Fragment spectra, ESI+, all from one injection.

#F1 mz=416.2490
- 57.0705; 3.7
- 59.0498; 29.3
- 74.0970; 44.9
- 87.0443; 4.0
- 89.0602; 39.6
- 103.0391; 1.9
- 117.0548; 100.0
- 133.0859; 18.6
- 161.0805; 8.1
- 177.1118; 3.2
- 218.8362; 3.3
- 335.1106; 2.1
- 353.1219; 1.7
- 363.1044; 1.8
Ion formula C17H38NO10+; adduct and structure open. Class: Carboxylic acids and derivatives. RT = 3.6 min.
Peaks: 59.0498 C3H7O+; 89.0602 C4H9O2+; 117.0548 C5H9O3+; 133.0859 C6H13O3+; 161.0805 C7H13O4+

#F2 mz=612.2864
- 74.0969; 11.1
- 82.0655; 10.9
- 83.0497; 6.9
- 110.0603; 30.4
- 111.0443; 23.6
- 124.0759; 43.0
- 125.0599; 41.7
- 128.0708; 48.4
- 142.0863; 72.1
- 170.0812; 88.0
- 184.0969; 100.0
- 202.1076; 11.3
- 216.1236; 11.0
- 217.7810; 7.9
Best ion formula, uncertain: C26H46NO15+. Class: Organooxygen compounds. RT = 3.8 min.
Peaks: 74.0969 C4H12N+; 82.0655 C5H8N+; 83.0497 C5H7O+; 110.0603 C6H8NO+; 111.0443 C6H7O2+; 124.0759 C7H10NO+; 125.0599 C7H9O2+; 128.0708 C6H10NO2+; 142.0863 C7H12NO2+; 170.0812 C8H12NO3+; 184.0969 C9H14NO3+; 202.1076 C9H16NO4+; 216.1236 C10H18NO4+

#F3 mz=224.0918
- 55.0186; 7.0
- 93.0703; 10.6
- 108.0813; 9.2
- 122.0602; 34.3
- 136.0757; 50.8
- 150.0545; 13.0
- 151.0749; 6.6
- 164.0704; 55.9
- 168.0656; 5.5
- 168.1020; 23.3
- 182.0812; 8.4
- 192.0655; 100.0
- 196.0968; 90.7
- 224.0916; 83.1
Ion formula C11H14NO4+; adduct and structure open. RT = 3.9 min.
Peaks: 55.0186 C3H3O+; 93.0703 C7H9+; 108.0813 C7H10N+; 122.0602 C7H8NO+; 136.0757 C8H10NO+; 150.0545 C8H8NO2+; 151.0749 C9H11O2+; 164.0704 C9H10NO2+; 168.0656 C8H10NO3+; 168.1020 C9H14NO2+; 182.0812 C9H12NO3+; 192.0655 C10H10NO3+; 196.0968 C10H14NO3+; 224.0916 C11H14NO4+ (precursor)

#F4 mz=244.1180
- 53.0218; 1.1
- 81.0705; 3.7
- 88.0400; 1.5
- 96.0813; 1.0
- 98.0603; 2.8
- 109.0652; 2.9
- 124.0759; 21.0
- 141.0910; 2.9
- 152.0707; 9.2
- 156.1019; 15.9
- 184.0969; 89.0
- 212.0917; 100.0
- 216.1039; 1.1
Ion formula C11H18NO5+; adduct and structure open. Class: Carboxylic acids and derivatives. RT = 3.9 min.
Peaks: 124.0759 C7H10NO+; 152.0707 C8H10NO2+; 156.1019 C8H14NO2+; 184.0969 C9H14NO3+; 212.0917 C10H14NO4+

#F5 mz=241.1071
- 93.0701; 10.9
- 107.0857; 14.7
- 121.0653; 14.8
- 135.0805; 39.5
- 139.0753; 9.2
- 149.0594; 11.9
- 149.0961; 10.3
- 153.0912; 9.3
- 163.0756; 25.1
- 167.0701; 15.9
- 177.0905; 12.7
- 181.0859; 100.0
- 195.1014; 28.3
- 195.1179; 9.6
C12H17O5+; most likely C12H16O5 as [M+H]+. No structure assigned. RT = 4.0 min.
Peaks: 93.0701 C7H9+; 107.0857 C8H11+; 121.0653 C8H9O+; 135.0805 C9H11O+; 139.0753 C8H11O2+; 149.0594 C9H9O2+; 149.0961 C10H13O+; 153.0912 C9H13O2+; 163.0756 C10H11O2+; 167.0701 C9H11O3+; 177.0905 C11H13O2+; 181.0859 C10H13O3+; 195.1014 C11H15O3+

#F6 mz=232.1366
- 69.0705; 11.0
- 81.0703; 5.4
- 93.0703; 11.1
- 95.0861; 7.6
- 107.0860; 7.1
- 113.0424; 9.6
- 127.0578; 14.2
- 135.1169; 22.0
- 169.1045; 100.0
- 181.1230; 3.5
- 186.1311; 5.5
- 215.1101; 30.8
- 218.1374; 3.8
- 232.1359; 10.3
Ion formula C11H22NO2S+; adduct and structure open. Class: Carboxylic acids and derivatives. RT = 4.0 min.
Peaks: 69.0705 C5H9+; 81.0703 C6H9+; 93.0703 C7H9+; 95.0861 C7H11+; 107.0860 C8H11+; 113.0424 C6H9S+; 127.0578 C7H11S+; 135.1169 C10H15+; 169.1045 C10H17S+; 186.1311 C10H20NS+; 215.1101 C11H19O2S+; 232.1359 C11H22NO2S+ (precursor)

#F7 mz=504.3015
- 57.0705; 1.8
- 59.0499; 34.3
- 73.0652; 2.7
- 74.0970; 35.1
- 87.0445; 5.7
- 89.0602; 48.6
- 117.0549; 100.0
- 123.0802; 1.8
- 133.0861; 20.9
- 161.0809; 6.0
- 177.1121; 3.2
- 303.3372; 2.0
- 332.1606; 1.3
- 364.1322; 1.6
Ion formula C21H46NO12+; adduct and structure open. Class: Carboxylic acids and derivatives. RT = 4.0 min.
Peaks: 59.0499 C3H7O+; 87.0445 C4H7O2+; 89.0602 C4H9O2+; 117.0549 C5H9O3+; 133.0861 C6H13O3+; 161.0809 C7H13O4+

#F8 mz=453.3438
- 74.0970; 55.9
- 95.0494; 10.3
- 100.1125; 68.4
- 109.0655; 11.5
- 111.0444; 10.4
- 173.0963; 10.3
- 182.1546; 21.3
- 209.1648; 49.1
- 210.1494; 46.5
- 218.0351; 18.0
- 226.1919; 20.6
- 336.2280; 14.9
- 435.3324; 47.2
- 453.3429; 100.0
Ion formula C24H45N4O4+; adduct and structure open. Class: Lactams. RT = 4.1 min.
Peaks: 74.0970 C4H12N+; 95.0494 C6H7O+; 100.1125 C6H14N+; 109.0655 C7H9O+; 111.0444 C6H7O2+; 173.0963 C12H13O+; 182.1546 C11H20NO+; 209.1648 C12H21N2O+; 210.1494 C12H20NO2+; 226.1919 C12H24N3O+; 336.2280 C18H30N3O3+; 453.3429 C24H45N4O4+ (precursor)

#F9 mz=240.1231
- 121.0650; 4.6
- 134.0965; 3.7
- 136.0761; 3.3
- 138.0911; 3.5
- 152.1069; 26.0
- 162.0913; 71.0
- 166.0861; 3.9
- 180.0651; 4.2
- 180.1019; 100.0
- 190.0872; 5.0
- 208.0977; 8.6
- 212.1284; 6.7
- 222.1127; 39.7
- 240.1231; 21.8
Ion formula C12H18NO4+; adduct and structure open. RT = 4.1 min.
Peaks: 121.0650 C8H9O+; 152.1069 C9H14NO+; 162.0913 C10H12NO+; 180.0651 C9H10NO3+; 180.1019 C10H14NO2+; 190.0872 C11H12NO2+; 208.0977 C11H14NO3+; 212.1284 C11H18NO3+; 222.1127 C12H16NO3+; 240.1231 C12H18NO4+ (precursor)

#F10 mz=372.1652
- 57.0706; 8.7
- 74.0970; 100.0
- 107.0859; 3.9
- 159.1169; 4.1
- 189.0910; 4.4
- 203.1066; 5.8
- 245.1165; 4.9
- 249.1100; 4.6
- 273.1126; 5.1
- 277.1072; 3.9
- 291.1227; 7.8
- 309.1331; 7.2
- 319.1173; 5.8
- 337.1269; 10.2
Ion formula C17H26NO8+; adduct and structure open. RT = 4.2 min.
Peaks: 57.0706 C4H9+; 159.1169 C12H15+; 189.0910 C12H13O2+; 203.1066 C13H15O2+; 273.1126 C16H17O4+; 291.1227 C16H19O5+; 309.1331 C16H21O6+

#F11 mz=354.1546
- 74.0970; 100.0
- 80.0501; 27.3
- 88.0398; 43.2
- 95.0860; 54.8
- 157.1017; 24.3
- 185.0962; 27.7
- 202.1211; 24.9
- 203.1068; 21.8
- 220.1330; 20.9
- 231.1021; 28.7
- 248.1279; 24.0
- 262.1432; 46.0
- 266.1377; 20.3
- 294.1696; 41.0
Ion formula C17H24NO7+; adduct and structure open. RT = 4.2 min.
Peaks: 74.0970 C4H12N+; 80.0501 C5H6N+; 88.0398 C3H6NO2+; 95.0860 C7H11+; 157.1017 C12H13+; 185.0962 C13H13O+; 203.1068 C13H15O2+; 220.1330 C13H18NO2+; 231.1021 C14H15O3+; 248.1279 C14H18NO3+

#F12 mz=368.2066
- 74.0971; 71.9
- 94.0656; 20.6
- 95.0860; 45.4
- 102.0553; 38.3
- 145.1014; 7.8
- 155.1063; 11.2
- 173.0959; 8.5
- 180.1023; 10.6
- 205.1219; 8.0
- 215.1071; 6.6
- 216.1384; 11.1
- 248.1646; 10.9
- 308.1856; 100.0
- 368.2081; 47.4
C19H30NO6+; most likely C19H29NO6 as [M+H]+. No structure assigned. RT = 4.3 min.
Peaks: 74.0971 C4H12N+; 94.0656 C6H8N+; 95.0860 C7H11+; 102.0553 C4H8NO2+; 145.1014 C11H13+; 155.1063 C9H15O2+; 173.0959 C12H13O+; 180.1023 C10H14NO2+; 205.1219 C13H17O2+; 216.1384 C14H18NO+; 248.1646 C15H22NO2+; 308.1856 C17H26NO4+; 368.2081 C19H30NO6+ (precursor)

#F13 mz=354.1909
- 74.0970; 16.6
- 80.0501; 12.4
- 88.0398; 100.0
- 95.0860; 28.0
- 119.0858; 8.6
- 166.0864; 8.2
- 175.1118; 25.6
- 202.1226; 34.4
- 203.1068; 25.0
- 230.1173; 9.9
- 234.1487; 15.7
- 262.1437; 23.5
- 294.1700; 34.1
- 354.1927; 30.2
C18H28NO6+; most likely C18H27NO6 as [M+H]+. No structure assigned. RT = 4.4 min.
Structure candidates for C18H27NO6 [M+H]+, most likely first: COC(=O)CC1C(C(C)=CC=CC(C)C(=O)OC)CNC1C(=O)OC (in silico), p=0.14; other, p=0.86
Peaks: 74.0970 C4H12N+; 80.0501 C5H6N+; 88.0398 C3H6NO2+; 95.0860 C7H11+; 119.0858 C9H11+; 166.0864 C9H12NO2+; 175.1118 C12H15O+; 202.1226 C13H16NO+; 203.1068 C13H15O2+; 234.1487 C14H20NO2+; 262.1437 C15H20NO3+; 294.1700 C16H24NO4+; 354.1927 C18H28NO6+ (precursor)

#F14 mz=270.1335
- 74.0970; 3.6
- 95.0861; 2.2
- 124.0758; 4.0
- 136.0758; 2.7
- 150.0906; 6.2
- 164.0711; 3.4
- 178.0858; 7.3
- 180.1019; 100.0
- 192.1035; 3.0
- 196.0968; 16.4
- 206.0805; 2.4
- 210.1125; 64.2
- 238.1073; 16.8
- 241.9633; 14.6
C13H20NO5+; most likely C13H19NO5 as [M+H]+. No structure assigned. RT = 4.5 min.
Peaks: 178.0858 C10H12NO2+; 180.1019 C10H14NO2+; 196.0968 C10H14NO3+; 210.1125 C11H16NO3+; 238.1073 C12H16NO4+

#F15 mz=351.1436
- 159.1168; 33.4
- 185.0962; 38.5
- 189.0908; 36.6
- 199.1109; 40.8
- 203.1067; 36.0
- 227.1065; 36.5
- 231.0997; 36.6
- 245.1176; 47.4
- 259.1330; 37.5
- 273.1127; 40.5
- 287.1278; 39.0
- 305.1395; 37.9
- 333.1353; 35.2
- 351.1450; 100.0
C18H23O7+; most likely C18H22O7 as [M+H]+. No structure assigned. RT = 4.5 min.
Peaks: 159.1168 C12H15+; 185.0962 C13H13O+; 189.0908 C12H13O2+; 203.1067 C13H15O2+; 227.1065 C15H15O2+; 245.1176 C15H17O3+; 259.1330 C16H19O3+; 273.1127 C16H17O4+; 287.1278 C17H19O4+; 305.1395 C17H21O5+; 351.1450 C18H23O7+ (precursor)

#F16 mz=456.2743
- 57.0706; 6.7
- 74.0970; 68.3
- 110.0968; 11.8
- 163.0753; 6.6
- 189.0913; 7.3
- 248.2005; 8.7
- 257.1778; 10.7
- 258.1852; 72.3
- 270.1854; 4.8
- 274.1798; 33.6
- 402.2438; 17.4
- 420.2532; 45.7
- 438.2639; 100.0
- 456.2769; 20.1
Ion formula C27H38NO5+; adduct and structure open. RT = 4.6 min.
Peaks: 57.0706 C4H9+; 74.0970 C4H12N+; 110.0968 C7H12N+; 163.0753 C10H11O2+; 189.0913 C12H13O2+; 257.1778 C17H23NO+•; 258.1852 C17H24NO+; 270.1854 C18H24NO+; 402.2438 C27H32NO2+; 420.2532 C27H34NO3+; 438.2639 C27H36NO4+; 456.2769 C27H38NO5+ (precursor)

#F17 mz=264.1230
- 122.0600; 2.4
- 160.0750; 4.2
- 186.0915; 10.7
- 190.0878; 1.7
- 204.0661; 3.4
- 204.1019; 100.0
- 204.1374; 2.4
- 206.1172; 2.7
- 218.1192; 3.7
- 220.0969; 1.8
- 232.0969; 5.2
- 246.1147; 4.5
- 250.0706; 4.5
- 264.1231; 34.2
Ion formula C14H18NO4+; adduct and structure open. RT = 4.6 min.
Peaks: 186.0915 C12H12NO+; 204.1019 C12H14NO2+; 232.0969 C13H14NO3+; 264.1231 C14H18NO4+ (precursor)

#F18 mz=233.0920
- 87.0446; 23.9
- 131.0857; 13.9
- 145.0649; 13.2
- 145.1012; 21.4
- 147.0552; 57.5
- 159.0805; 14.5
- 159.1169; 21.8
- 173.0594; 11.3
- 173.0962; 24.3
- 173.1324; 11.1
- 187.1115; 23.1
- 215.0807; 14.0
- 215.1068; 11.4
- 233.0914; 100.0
C12H13N2O3+; most likely C12H12N2O3 as [M+H]+. No structure assigned. RT = 4.6 min.
Peaks: 87.0446 C4H7O2+; 131.0857 C10H11+; 145.0649 C10H9O+; 145.1012 C11H13+; 147.0552 C8H7N2O+; 159.0805 C11H11O+; 173.0594 C11H9O2+; 233.0914 C12H13N2O3+ (precursor)

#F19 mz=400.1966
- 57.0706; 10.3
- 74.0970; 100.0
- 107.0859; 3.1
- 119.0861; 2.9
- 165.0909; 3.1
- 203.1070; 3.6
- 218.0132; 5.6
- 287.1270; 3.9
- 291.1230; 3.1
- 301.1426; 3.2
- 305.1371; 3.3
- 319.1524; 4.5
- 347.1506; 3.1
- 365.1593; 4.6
Ion formula C19H30NO8+; adduct and structure open. RT = 4.9 min.
Peaks: 57.0706 C4H9+; 365.1593 C19H25O7+

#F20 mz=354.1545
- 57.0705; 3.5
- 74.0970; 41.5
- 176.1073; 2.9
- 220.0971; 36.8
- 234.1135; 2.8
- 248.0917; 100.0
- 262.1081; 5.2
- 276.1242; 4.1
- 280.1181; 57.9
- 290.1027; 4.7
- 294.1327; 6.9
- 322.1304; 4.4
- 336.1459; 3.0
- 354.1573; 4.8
C17H24NO7+; most likely C17H23NO7 as [M+H]+. No structure assigned. RT = 5.0 min.
Peaks: 74.0970 C4H12N+; 220.0971 C12H14NO3+; 248.0917 C13H14NO4+; 262.1081 C14H16NO4+; 276.1242 C15H18NO4+; 280.1181 C14H18NO5+; 290.1027 C15H16NO5+; 354.1573 C17H24NO7+ (precursor)

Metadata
Source given for the study: environmental samples
Acquired on: Q Exactive HF
Preparation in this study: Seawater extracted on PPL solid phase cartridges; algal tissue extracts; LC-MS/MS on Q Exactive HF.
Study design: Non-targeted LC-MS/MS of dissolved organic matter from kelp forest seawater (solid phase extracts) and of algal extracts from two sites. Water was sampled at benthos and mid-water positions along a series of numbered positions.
This injection: extract: PPL solid phase extraction; setting: kelp forest site 2; water position: Benthos; material: seawater dissolved organic matter
Data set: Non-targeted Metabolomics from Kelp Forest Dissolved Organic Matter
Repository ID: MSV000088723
